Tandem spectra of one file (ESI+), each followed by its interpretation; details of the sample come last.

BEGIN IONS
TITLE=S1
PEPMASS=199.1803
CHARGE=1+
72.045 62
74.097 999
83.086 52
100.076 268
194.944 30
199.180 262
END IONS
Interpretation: Ion C11H23N2O+, likely [M+H]+ of C11H22N2O; structure open. RT = 1.8 min.
Structure candidates for C11H22N2O [M+H]+, most likely first: 0.20 3-cyclohexyl-1,1-diethylurea, CCN(CC)C(=O)NC1CCCCC1; 0.80 not listed
Peak assignments: 72.045: C3H6NO+ loss of C8H17N; 74.097: C4H12N+ loss of C7H11NO; 83.086: C6H11+ loss of C5H12N2O; 100.076: C5H10NO+ loss of C6H13N; 199.180: C11H23N2O+ precursor

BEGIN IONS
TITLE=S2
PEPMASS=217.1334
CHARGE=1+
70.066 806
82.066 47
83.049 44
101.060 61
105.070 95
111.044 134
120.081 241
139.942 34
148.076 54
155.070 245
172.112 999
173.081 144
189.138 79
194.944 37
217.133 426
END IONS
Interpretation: Composition C13H17N2O+; not identified further. Possibly formed in the source. RT = 1.9 min.
Peak assignments: 70.066: C4H8N+ loss of C9H9NO; 82.066: C5H8N+ loss of C8H9NO; 83.049: C5H7O+ loss of C8H10N2; 105.070: C8H9+ loss of C5H8N2O; 120.081: C8H10N+ loss of C5H7NO; 148.076: C9H10NO+ loss of C4H7N; 172.112: C12H14N+ loss of CH3NO; 217.133: C13H17N2O+ precursor

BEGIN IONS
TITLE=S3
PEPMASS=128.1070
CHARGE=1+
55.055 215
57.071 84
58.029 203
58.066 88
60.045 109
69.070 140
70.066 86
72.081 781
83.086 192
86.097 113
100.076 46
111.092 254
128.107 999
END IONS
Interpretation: Composition C7H14NO+; not identified further. RT = 1.9 min.
Peak assignments: 55.055: C4H7+ loss of C3H7NO; 57.071: C4H9+ loss of C3H5NO; 58.029: C2H4NO+ loss of C5H10; 58.066: C3H8N+ loss of C4H6O; 60.045: C2H6NO+ loss of C5H8; 69.070: C5H9+ loss of C2H5NO; 70.066: C4H8N+ loss of C3H6O; 72.081: C4H10N+ loss of C3H4O; 83.086: C6H11+ loss of CH3NO; 86.097: C5H12N+ loss of C2H2O; 100.076: C5H10NO+ loss of C2H4; 128.107: C7H14NO+ precursor

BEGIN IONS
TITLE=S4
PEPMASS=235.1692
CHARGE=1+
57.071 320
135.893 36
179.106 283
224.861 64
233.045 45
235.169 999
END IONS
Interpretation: Ion C15H23O2+, likely [M+H]+ of C15H22O2; structure open. RT = 1.9 min.
Structure candidates for C15H22O2 [M+H]+, most likely first: 0.36 3,5-Ditert-butyl-4-hydroxybenzaldehyde, CC(C)(C)c1cc(C=O)cc(C(C)(C)C)c1O; 0.07 3,5-Di-tert-butylsalicylaldehyde, CC(C)(C)c1cc(C=O)c(O)c(C(C)(C)C)c1; 0.57 not listed
Peak assignments: 57.071: C4H9+ loss of C11H14O2; 179.106: C11H15O2+ loss of C4H8; 235.169: C15H23O2+ precursor

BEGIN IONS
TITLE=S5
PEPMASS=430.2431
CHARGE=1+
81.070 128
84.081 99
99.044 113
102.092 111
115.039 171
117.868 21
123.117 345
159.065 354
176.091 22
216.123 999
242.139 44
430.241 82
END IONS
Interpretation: Ion C21H36NO8+, likely [M+H]+ of C21H35NO8; structure open. Class: Carboxylic acids and derivatives. RT = 1.9 min.
Structure candidates for C21H35NO8 [M+H]+, most likely first: 0.62 COC(=O)CCC(=O)OCCN1C(C)(C)CC(OC(=O)CCC(=O)OC)CC1(C)C; 0.38 not listed
Peak assignments: 81.070: C6H9+; 84.081: C5H10N+; 99.044: C5H7O2+; 102.092: C5H12NO+; 115.039: C5H7O3+; 123.117: C9H15+; 159.065: C7H11O4+; 216.123: C10H18NO4+; 242.139: C12H20NO4+ loss of C9H16O4; 430.241: C21H36NO8+ precursor

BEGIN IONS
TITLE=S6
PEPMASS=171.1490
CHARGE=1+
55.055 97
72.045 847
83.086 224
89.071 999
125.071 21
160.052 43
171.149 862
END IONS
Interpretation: Ion C9H19N2O+, likely [M+H]+ of C9H18N2O; structure open. RT = 1.9 min.
Structure candidates for C9H18N2O [M+H]+, most likely first: 0.28 3-Cyclohexyl-1,1-dimethylurea, CN(C)C(=O)NC1CCCCC1; 0.72 not listed
Peak assignments: 55.055: C4H7+ loss of C5H12N2O; 72.045: C3H6NO+ loss of C6H13N; 83.086: C6H11+ loss of C3H8N2O; 89.071: C3H9N2O+ loss of C6H10; 171.149: C9H19N2O+ precursor

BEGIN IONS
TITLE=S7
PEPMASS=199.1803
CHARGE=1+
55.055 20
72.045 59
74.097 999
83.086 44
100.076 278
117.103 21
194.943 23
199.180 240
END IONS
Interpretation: Ion C11H23N2O+, likely [M+H]+ of C11H22N2O; structure open. Class: Organic carbonic acids and derivatives. RT = 1.9 min.
Structure candidates for C11H22N2O [M+H]+, most likely first: 0.20 3-cyclohexyl-1,1-diethylurea, CCN(CC)C(=O)NC1CCCCC1; 0.80 not listed
Peak assignments: 72.045: C3H6NO+ loss of C8H17N; 74.097: C4H12N+ loss of C7H11NO; 83.086: C6H11+ loss of C5H12N2O; 100.076: C5H10NO+ loss of C6H13N; 199.180: C11H23N2O+ precursor

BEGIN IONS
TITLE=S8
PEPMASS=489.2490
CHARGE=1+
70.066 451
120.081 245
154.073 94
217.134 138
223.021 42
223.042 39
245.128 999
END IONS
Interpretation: Composition C28H33N4O4+; not identified further. RT = 2.0 min.
Peak assignments: 70.066: C4H8N+; 120.081: C8H10N+; 217.134: C13H17N2O+; 245.128: C14H17N2O2+

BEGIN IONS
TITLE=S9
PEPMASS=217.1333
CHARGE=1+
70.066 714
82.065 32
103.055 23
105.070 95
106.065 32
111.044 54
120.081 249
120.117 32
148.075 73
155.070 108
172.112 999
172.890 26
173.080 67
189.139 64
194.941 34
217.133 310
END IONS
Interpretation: Composition C13H17N2O+; not identified further. Possibly formed in the source. RT = 2.0 min.
Peak assignments: 70.066: C4H8N+ loss of C9H9NO; 105.070: C8H9+ loss of C5H8N2O; 120.081: C8H10N+ loss of C5H7NO; 148.075: C9H10NO+ loss of C4H7N; 172.112: C12H14N+ loss of CH3NO; 189.139: C12H17N2+ loss of CO; 217.133: C13H17N2O+ precursor

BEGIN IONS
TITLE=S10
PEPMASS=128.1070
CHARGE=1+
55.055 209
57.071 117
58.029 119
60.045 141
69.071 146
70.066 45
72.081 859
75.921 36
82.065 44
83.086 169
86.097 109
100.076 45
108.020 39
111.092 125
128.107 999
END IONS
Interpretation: Composition C7H14NO+; not identified further. RT = 2.0 min.
Peak assignments: 55.055: C4H7+ loss of C3H7NO; 57.071: C4H9+ loss of C3H5NO; 58.029: C2H4NO+ loss of C5H10; 60.045: C2H6NO+ loss of C5H8; 69.071: C5H9+ loss of C2H5NO; 70.066: C4H8N+ loss of C3H6O; 72.081: C4H10N+ loss of C3H4O; 82.065: C5H8N+ loss of C2H6O; 83.086: C6H11+ loss of CH3NO; 86.097: C5H12N+ loss of C2H2O; 100.076: C5H10NO+ loss of C2H4; 128.107: C7H14NO+ precursor

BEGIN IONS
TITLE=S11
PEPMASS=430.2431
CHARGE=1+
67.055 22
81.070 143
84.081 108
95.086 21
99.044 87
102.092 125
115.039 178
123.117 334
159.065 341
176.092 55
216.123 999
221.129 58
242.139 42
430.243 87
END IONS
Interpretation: Composition C21H36NO8+; not identified further. RT = 2.0 min.
Peak assignments: 81.070: C6H9+; 84.081: C5H10N+; 99.044: C5H7O2+; 102.092: C5H12NO+; 115.039: C5H7O3+; 123.117: C9H15+; 159.065: C7H11O4+; 176.092: C7H14NO4+; 216.123: C10H18NO4+; 242.139: C12H20NO4+ loss of C9H16O4; 430.243: C21H36NO8+ precursor

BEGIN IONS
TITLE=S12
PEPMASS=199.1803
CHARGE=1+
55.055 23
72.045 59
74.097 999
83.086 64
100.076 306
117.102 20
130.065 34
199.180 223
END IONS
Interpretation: Ion C11H23N2O+, likely [M+H]+ of C11H22N2O; structure open. RT = 2.0 min.
Structure candidates for C11H22N2O [M+H]+, most likely first: 0.20 3-cyclohexyl-1,1-diethylurea, CCN(CC)C(=O)NC1CCCCC1; 0.80 not listed
Peak assignments: 72.045: C3H6NO+ loss of C8H17N; 74.097: C4H12N+ loss of C7H11NO; 83.086: C6H11+ loss of C5H12N2O; 100.076: C5H10NO+ loss of C6H13N; 199.180: C11H23N2O+ precursor

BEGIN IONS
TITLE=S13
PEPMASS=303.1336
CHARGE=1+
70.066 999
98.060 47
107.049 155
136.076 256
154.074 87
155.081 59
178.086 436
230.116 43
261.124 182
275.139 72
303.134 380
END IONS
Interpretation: Ion C16H19N2O4+, likely [M+H]+ of C16H18N2O4; structure open. RT = 2.0 min.
Structure candidates for C16H18N2O4 [M+H]+, most likely first: 0.22 CC(=O)Oc1ccc(CC2NC(=O)C3CCCN3C2=O)cc1 (in silico); 0.78 not listed
Peak assignments: 70.066: C4H8N+; 98.060: C5H8NO+; 107.049: C7H7O+ loss of C9H12N2O3; 136.076: C8H10NO+ loss of C8H9NO3; 155.081: C7H11N2O2+ loss of C9H8O2; 178.086: C10H12NO2+ loss of C6H7NO2; 261.124: C14H17N2O3+ loss of C2H2O; 275.139: C15H19N2O3+ loss of CO; 303.134: C16H19N2O4+ precursor

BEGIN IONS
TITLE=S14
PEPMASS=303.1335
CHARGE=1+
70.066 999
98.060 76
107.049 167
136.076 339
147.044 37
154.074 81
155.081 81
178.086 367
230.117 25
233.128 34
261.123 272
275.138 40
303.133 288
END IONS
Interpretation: Ion C16H19N2O4+, likely [M+H]+ of C16H18N2O4; structure open. RT = 2.1 min.
Structure candidates for C16H18N2O4 [M+H]+, most likely first: 0.22 CC(=O)Oc1ccc(CC2NC(=O)C3CCCN3C2=O)cc1 (in silico); 0.78 not listed
Peak assignments: 70.066: C4H8N+; 98.060: C5H8NO+; 107.049: C7H7O+ loss of C9H12N2O3; 136.076: C8H10NO+ loss of C8H9NO3; 155.081: C7H11N2O2+ loss of C9H8O2; 178.086: C10H12NO2+ loss of C6H7NO2; 261.123: C14H17N2O3+ loss of C2H2O; 275.138: C15H19N2O3+ loss of CO; 303.133: C16H19N2O4+ precursor

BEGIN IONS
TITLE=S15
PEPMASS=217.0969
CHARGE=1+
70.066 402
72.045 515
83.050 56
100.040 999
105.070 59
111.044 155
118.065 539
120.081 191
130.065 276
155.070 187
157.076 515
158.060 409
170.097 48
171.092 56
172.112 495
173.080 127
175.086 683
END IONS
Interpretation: Ion C12H13N2O2+, likely [M+H]+ of C12H12N2O2; structure open. RT = 2.1 min.
Structure candidates for C12H12N2O2 [M+H]+, most likely first: 0.41 N-Acetyl-beta-oxotryptamine, CC(=O)NCC(=O)c1c[nH]c2ccccc12; 0.59 not listed
Peak assignments: 70.066: C4H8N+ loss of C8H5NO2; 72.045: C3H6NO+ loss of C9H7NO; 83.050: C5H7O+ loss of C7H6N2O; 100.040: C4H6NO2+ loss of C8H7N; 105.070: C8H9+ loss of C4H4N2O2; 111.044: C6H7O2+ loss of C6H6N2; 118.065: C8H8N+ loss of C4H5NO2; 120.081: C8H10N+ loss of C4H3NO2; 130.065: C9H8N+ loss of C3H5NO2; 157.076: C10H9N2+ loss of C2H4O2; 158.060: C10H8NO+ loss of C2H5NO; 171.092: C11H11N2+ loss of CH2O2; 175.086: C10H11N2O+ loss of C2H2O

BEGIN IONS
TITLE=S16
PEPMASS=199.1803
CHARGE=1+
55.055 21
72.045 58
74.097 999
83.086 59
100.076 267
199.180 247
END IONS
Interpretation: Ion C11H23N2O+, likely [M+H]+ of C11H22N2O; structure open. Class: Organic carbonic acids and derivatives. RT = 2.2 min.
Structure candidates for C11H22N2O [M+H]+, most likely first: 0.20 3-cyclohexyl-1,1-diethylurea, CCN(CC)C(=O)NC1CCCCC1; 0.80 not listed
Peak assignments: 72.045: C3H6NO+ loss of C8H17N; 74.097: C4H12N+ loss of C7H11NO; 83.086: C6H11+ loss of C5H12N2O; 100.076: C5H10NO+ loss of C6H13N; 199.180: C11H23N2O+ precursor

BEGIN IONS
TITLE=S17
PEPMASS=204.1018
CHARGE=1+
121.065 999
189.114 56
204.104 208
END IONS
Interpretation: Composition C12H14NO2+; not identified further. RT = 2.2 min.
Peak assignments: 121.065: C8H9O+ loss of C4H5NO; 204.104: C12H14NO2+ precursor

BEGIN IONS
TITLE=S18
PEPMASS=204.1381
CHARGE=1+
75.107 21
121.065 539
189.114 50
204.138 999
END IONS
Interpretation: Composition C13H18NO+; not identified further. RT = 2.2 min.
Peak assignments: 121.065: C8H9O+ loss of C5H9N; 204.138: C13H18NO+ precursor

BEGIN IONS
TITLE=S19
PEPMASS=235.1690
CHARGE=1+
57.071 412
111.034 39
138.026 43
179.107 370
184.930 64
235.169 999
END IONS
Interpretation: Ion C15H23O2+, likely [M+H]+ of C15H22O2; structure open. RT = 2.3 min.
Structure candidates for C15H22O2 [M+H]+, most likely first: 0.41 3,5-Ditert-butyl-4-hydroxybenzaldehyde, CC(C)(C)c1cc(C=O)cc(C(C)(C)C)c1O; 0.06 3,5-Di-tert-butylsalicylaldehyde, CC(C)(C)c1cc(C=O)c(O)c(C(C)(C)C)c1; 0.53 not listed
Peak assignments: 57.071: C4H9+ loss of C11H14O2; 179.107: C11H15O2+ loss of C4H8; 235.169: C15H23O2+ precursor

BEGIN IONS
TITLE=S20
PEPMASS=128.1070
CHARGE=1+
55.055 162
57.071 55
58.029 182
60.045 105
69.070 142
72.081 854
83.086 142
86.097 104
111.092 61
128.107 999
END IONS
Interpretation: Composition C7H14NO+; not identified further. RT = 2.3 min.
Peak assignments: 55.055: C4H7+ loss of C3H7NO; 57.071: C4H9+ loss of C3H5NO; 58.029: C2H4NO+ loss of C5H10; 60.045: C2H6NO+ loss of C5H8; 69.070: C5H9+ loss of C2H5NO; 72.081: C4H10N+ loss of C3H4O; 83.086: C6H11+ loss of CH3NO; 86.097: C5H12N+ loss of C2H2O; 128.107: C7H14NO+ precursor

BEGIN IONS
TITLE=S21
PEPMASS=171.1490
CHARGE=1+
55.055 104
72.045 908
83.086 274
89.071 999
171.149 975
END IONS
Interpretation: Ion C9H19N2O+, likely [M+H]+ of C9H18N2O; structure open. RT = 2.3 min.
Structure candidates for C9H18N2O [M+H]+, most likely first: 0.28 3-Cyclohexyl-1,1-dimethylurea, CN(C)C(=O)NC1CCCCC1; 0.72 not listed
Peak assignments: 55.055: C4H7+ loss of C5H12N2O; 72.045: C3H6NO+ loss of C6H13N; 83.086: C6H11+ loss of C3H8N2O; 89.071: C3H9N2O+ loss of C6H10; 171.149: C9H19N2O+ precursor

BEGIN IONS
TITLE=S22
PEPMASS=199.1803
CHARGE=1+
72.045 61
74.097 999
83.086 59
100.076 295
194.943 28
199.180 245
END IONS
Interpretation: Composition C11H23N2O+; not identified further. Possibly formed in the source. RT = 2.4 min.
Peak assignments: 72.045: C3H6NO+ loss of C8H17N; 74.097: C4H12N+ loss of C7H11NO; 83.086: C6H11+ loss of C5H12N2O; 100.076: C5H10NO+ loss of C6H13N; 199.180: C11H23N2O+ precursor

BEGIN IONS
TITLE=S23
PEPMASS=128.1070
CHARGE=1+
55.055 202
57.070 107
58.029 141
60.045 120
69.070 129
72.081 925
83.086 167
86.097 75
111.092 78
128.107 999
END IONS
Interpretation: Composition C7H14NO+; not identified further. RT = 2.4 min.
Peak assignments: 55.055: C4H7+ loss of C3H7NO; 57.070: C4H9+ loss of C3H5NO; 58.029: C2H4NO+ loss of C5H10; 60.045: C2H6NO+ loss of C5H8; 69.070: C5H9+ loss of C2H5NO; 72.081: C4H10N+ loss of C3H4O; 83.086: C6H11+ loss of CH3NO; 86.097: C5H12N+ loss of C2H2O; 128.107: C7H14NO+ precursor

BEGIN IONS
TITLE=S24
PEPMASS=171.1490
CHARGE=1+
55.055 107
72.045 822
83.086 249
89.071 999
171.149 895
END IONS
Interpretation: Ion C9H19N2O+, likely [M+H]+ of C9H18N2O; structure open. RT = 2.4 min.
Structure candidates for C9H18N2O [M+H]+, most likely first: 0.28 3-Cyclohexyl-1,1-dimethylurea, CN(C)C(=O)NC1CCCCC1; 0.72 not listed
Peak assignments: 55.055: C4H7+ loss of C5H12N2O; 72.045: C3H6NO+ loss of C6H13N; 83.086: C6H11+ loss of C3H8N2O; 89.071: C3H9N2O+ loss of C6H10; 171.149: C9H19N2O+ precursor

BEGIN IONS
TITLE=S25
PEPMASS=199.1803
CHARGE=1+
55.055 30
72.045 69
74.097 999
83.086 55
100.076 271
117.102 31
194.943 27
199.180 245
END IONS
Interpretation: Composition C11H23N2O+; not identified further. Possibly formed in the source. RT = 2.5 min.
Peak assignments: 72.045: C3H6NO+ loss of C8H17N; 74.097: C4H12N+ loss of C7H11NO; 83.086: C6H11+ loss of C5H12N2O; 100.076: C5H10NO+ loss of C6H13N; 199.180: C11H23N2O+ precursor

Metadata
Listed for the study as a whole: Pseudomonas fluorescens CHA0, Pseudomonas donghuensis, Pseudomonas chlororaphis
Instrument: Q Exactive HF
Preparation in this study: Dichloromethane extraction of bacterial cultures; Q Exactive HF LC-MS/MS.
Extract: dichloromethane
Study: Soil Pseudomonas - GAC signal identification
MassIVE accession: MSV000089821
